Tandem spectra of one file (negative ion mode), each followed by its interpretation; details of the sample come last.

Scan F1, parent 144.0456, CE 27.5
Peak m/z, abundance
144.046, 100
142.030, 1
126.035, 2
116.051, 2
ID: Ion C9H6NO-, likely [M-H]- of C9H7NO; structure open. Class: Indoles and derivatives.
Annotated peaks: 144.046 precursor; 116.051 C8H6N- (CO lost)

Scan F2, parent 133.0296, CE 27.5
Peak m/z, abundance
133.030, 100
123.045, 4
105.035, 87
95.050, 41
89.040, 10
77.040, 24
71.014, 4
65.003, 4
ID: Ion C8H5O2-, likely [M-H]- of C8H6O2; structure open.
Annotated peaks: 133.030 precursor; 105.035 C7H5O- (CO lost); 89.040 C7H5- (CO2 lost); 77.040 C6H5- (C2O2 lost); 65.003 C4HO- (C4H4O lost)
Possible structures for C8H6O2 [M-H]- (probability): 2-hydroxybicyclo[4.2.0]octa-1(6),2,4-trien-7-one, O=C1Cc2c(O)cccc21 (9%); Benzofuran-5-ol, Oc1ccc2occc2c1 (3%); other (88%)

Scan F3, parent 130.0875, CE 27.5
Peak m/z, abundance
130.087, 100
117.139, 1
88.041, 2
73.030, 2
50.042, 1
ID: Ion C6H12NO2-, likely [M-H]- of C6H13NO2; structure open.
Annotated peaks: 130.087 precursor; 88.041 C3H6NO2- (C3H6 lost); 73.030 C3H5O2- (C3H7N lost)

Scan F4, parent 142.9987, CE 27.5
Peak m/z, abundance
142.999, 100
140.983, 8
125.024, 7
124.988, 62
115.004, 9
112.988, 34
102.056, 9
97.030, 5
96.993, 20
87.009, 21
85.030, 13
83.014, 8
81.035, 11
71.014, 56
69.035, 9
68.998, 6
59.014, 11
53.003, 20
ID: Ion formula C5H3O5-; adduct and structure open.
Annotated peaks: 142.999 precursor; 115.004 C4H3O4- (CO lost); 112.988 C4HO4- (CH2O lost); 96.993 C4HO3- (CH2O2 lost); 87.009 C3H3O3- (C2O2 lost); 71.014 C3H3O2- (C2O3 lost); 68.998 C3HO2- (C2H2O3 lost); 59.014 C2H3O2- (C3O3 lost); 53.003 C3HO- (C2H2O4 lost)

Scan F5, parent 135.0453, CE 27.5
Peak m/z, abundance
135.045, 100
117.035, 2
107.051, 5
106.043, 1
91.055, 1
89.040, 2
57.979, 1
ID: Ion formula C8H7O2-; adduct and structure open. Class: Phenols.
Annotated peaks: 135.045 precursor; 117.035 C8H5O- (H2O lost); 107.051 C7H7O- (CO lost); 106.043 C7H6O-•; 91.055 C7H7- (CO2 lost); 89.040 C7H5- (CH2O2 lost)

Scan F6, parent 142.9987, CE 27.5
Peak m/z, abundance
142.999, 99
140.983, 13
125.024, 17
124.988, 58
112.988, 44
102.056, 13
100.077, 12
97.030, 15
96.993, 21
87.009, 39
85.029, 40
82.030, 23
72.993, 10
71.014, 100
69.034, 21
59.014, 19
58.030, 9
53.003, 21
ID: Ion formula C5H3O5-; adduct and structure open.
Annotated peaks: 142.999 precursor; 112.988 C4HO4- (CH2O lost); 96.993 C4HO3- (CH2O2 lost); 87.009 C3H3O3- (C2O2 lost); 72.993 C2HO3- (C3H2O2 lost); 71.014 C3H3O2- (C2O3 lost); 59.014 C2H3O2- (C3O3 lost); 53.003 C3HO- (C2H2O4 lost)

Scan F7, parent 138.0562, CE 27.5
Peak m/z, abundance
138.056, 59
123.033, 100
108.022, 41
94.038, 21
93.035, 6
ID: Ion C7H8NO2-, likely [M-H]- of C7H9NO2; structure open.
Annotated peaks: 138.056 precursor; 123.033 C6H5NO2-•; 108.022 C6H4O2-•; 93.035 C6H5O- (CH3NO lost)

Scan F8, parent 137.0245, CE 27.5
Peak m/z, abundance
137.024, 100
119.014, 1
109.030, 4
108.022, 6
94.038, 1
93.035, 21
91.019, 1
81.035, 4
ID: Ion formula C7H5O3-; adduct and structure open. Class: Organooxygen compounds.
Annotated peaks: 137.024 precursor; 109.030 C6H5O2- (CO lost); 108.022 C6H4O2-•; 93.035 C6H5O- (CO2 lost); 81.035 C5H5O- (C2O2 lost)

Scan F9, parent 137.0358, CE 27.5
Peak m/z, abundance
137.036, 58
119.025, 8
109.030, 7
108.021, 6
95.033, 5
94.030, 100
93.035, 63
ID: Ion C6H5N2O2-, likely [M-H]- of C6H6N2O2; structure open. Class: Pyridines and derivatives.
Annotated peaks: 137.036 precursor; 94.030 C5H4NO- (HNCO lost)
Possible structures for C6H6N2O2 [M-H]- (probability): 6-oxo-1H-pyridine-3-carboxamide, NC(=O)c1ccc(=O)[nH]c1 (8%); 2-oxo-1H-pyridine-3-carboxamide, NC(=O)c1ccc[nH]c1=O (5%); 3-Hydroxypicolinamide, NC(=O)c1ncccc1O (4%); other (83%)

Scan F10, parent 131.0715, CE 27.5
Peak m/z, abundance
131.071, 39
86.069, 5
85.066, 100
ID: Ion formula C6H11O3-; adduct and structure open. Class: Fatty Acyls.
Annotated peaks: 131.071 precursor; 85.066 C5H9O- (CH2O2 lost)

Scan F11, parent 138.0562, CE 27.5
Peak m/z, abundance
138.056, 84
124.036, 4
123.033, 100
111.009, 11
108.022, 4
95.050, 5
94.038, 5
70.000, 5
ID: Ion C7H8NO2-, likely [M-H]- of C7H9NO2; structure open.
Annotated peaks: 138.056 precursor; 123.033 C6H5NO2-•; 95.050 C6H7O- (HNCO lost)

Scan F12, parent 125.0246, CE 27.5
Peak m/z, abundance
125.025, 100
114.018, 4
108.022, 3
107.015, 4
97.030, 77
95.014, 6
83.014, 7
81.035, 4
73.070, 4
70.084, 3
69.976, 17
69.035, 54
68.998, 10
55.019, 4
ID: Ion C6H5O3-, likely [M-H]- of C6H6O3; structure open.
Annotated peaks: 125.025 precursor; 97.030 C5H5O2- (CO lost); 95.014 C5H3O2- (CH2O lost); 83.014 C4H3O2- (C2H2O lost); 81.035 C5H5O- (CO2 lost); 69.035 C4H5O- (C2O2 lost); 68.998 C3HO2- (C3H4O lost); 55.019 C3H3O- (C3H2O2 lost)
Possible structures for C6H6O3 [M-H]- (probability): 5-hydroxyl methyl furfural, Cc1cc(O)oc1C=O (11%); 5-hydroxy-5-methylcyclopent-3-ene-1,2-dione, CC1(O)C=CC(=O)C1=O (7%); 3-hydroxy-4-methylfuran-2-carbaldehyde, Cc1coc(C=O)c1O (6%); Pyrogallol, Oc1cccc(O)c1O (6%); Maltol, Cc1occc(=O)c1O (6%); other (64%)

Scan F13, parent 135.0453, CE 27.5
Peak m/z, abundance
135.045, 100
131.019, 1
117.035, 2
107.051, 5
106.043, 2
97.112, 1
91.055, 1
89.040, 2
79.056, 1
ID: Ion formula C8H7O2-; adduct and structure open. Class: Phenols.
Annotated peaks: 135.045 precursor; 117.035 C8H5O- (H2O lost); 107.051 C7H7O- (CO lost); 106.043 C7H6O-•; 91.055 C7H7- (CO2 lost); 89.040 C7H5- (CH2O2 lost); 79.056 C6H7- (C2O2 lost)

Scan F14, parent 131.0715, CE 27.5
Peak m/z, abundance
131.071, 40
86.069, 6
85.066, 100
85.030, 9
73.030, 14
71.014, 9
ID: Ion formula C6H11O3-; adduct and structure open.
Annotated peaks: 131.071 precursor; 85.066 C5H9O- (CH2O2 lost); 85.030 C4H5O2- (C2H6O lost); 73.030 C3H5O2- (C3H6O lost); 71.014 C3H3O2- (C3H8O lost)

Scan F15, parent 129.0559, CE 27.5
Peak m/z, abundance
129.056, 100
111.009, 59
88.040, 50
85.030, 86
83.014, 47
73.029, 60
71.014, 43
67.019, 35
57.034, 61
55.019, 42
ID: Ion formula C6H9O3-; adduct and structure open.
Annotated peaks: 129.056 precursor; 85.030 C4H5O2- (C2H4O lost); 83.014 C4H3O2- (C2H6O lost); 73.029 C3H5O2- (C3H4O lost); 71.014 C3H3O2- (C3H6O lost); 67.019 C4H3O- (C2H6O2 lost); 57.034 C3H5O- (C3H4O2 lost); 55.019 C3H3O- (C3H6O2 lost)

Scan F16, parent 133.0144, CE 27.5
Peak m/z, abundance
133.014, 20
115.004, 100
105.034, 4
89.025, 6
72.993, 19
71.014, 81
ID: Ion formula C4H5O5-; adduct and structure open. Class: Hydroxy acids and derivatives.
Annotated peaks: 133.014 precursor; 115.004 C4H3O4- (H2O lost); 89.025 C3H5O3- (CO2 lost); 72.993 C2HO3- (C2H4O2 lost); 71.014 C3H3O2- (CH2O3 lost)

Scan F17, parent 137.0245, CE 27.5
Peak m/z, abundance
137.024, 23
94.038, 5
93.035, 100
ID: Ion formula C7H5O3-; adduct and structure open.
Annotated peaks: 137.024 precursor; 93.035 C6H5O- (CO2 lost)

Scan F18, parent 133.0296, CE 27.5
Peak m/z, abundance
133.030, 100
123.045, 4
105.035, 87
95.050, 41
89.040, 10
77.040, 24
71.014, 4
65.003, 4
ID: Ion C8H5O2-, likely [M-H]- of C8H6O2; structure open.
Annotated peaks: 133.030 precursor; 105.035 C7H5O- (CO lost); 89.040 C7H5- (CO2 lost); 77.040 C6H5- (C2O2 lost); 65.003 C4HO- (C4H4O lost)
Possible structures for C8H6O2 [M-H]- (probability): 2-hydroxybicyclo[4.2.0]octa-1(6),2,4-trien-7-one, O=C1Cc2c(O)cccc21 (9%); Benzofuran-5-ol, Oc1ccc2occc2c1 (3%); other (88%)

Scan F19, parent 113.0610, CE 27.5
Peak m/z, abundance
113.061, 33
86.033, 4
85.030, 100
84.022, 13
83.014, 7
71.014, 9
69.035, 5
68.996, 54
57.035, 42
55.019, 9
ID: Ion formula C6H9O2-; adduct and structure open.
Annotated peaks: 113.061 precursor; 85.030 C4H5O2- (C2H4 lost); 83.014 C4H3O2- (C2H6 lost); 71.014 C3H3O2- (C3H6 lost); 69.035 C4H5O- (C2H4O lost); 57.035 C3H5O- (C3H4O lost); 55.019 C3H3O- (C3H6O lost)

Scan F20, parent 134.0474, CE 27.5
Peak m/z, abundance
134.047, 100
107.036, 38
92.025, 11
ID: Adenine, Nc1nc[nH]c2ncnc1-2; C5H5N5, [M-H]-. No standard was run.
Annotated peaks: 134.047 precursor; 107.036 C4H3N4- (HCN lost); 92.025 C4H2N3- (CH2N2 lost)
Possible structures for C5H5N5 [M-H]- (probability): Adenine, Nc1nc[nH]c2ncnc1-2 (95%); other (5%)

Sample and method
Study organism: Perilla frutescens
MS platform: Q Exactive
Title: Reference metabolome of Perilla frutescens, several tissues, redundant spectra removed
